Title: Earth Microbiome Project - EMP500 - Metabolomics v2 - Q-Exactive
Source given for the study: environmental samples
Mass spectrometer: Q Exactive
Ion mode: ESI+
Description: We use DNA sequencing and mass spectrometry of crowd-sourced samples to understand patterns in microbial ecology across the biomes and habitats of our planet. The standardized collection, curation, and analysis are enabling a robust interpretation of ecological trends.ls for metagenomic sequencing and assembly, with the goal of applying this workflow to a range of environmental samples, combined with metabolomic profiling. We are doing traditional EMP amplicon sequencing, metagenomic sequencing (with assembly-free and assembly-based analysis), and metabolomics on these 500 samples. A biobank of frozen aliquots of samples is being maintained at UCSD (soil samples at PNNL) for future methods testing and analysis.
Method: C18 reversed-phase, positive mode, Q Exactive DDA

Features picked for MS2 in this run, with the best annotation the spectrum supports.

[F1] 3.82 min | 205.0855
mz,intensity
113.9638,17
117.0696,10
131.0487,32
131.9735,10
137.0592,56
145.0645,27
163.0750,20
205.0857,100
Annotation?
Fragment formulas: 163.0750 C10H11O2+, 145.0645 C10H9O+, 137.0592 C8H9O2+, 131.0487 C9H7O+, 117.0696 C9H9+. Ion formula C12H13O3+; adduct and structure open.

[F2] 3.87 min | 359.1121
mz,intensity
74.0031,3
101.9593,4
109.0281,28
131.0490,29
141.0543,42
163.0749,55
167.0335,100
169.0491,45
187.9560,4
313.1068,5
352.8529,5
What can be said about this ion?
Main product ions: 169.0491 C8H9O4+, 167.0335 C8H7O4+, 163.0749 C10H11O2+, 141.0543 C7H9O3+. Ion formula C19H19O7+; adduct and structure open.

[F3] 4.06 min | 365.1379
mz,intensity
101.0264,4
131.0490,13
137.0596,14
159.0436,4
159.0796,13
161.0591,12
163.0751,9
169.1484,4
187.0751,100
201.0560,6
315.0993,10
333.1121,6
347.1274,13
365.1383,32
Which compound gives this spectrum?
Main product ions: 187.0751 C12H11O2+, 159.0796 C11H11O+, 137.0596 C8H9O2+, 131.0490 C9H7O+. Ion formula C22H21O5+; adduct and structure open.

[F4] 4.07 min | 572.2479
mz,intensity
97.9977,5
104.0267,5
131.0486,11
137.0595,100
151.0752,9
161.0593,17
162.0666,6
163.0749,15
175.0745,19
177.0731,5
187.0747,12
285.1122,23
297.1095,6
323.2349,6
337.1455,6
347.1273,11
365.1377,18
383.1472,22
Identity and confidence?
Main product ions: 383.1472 C22H23O6+, 285.1122 C17H17O4+, 137.0595 C8H9O2+. Ion C30H38NO10+, likely [M+NH4]+ of C30H34O10; structure open.

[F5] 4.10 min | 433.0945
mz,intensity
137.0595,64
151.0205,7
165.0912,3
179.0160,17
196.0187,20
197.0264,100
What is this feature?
Peaks explained: 197.0264 C9H9O3S+, 137.0595 C8H9O2+. Formula C21H20O8S ([M+H]+), rings plus double bonds: 12. No structure assigned.
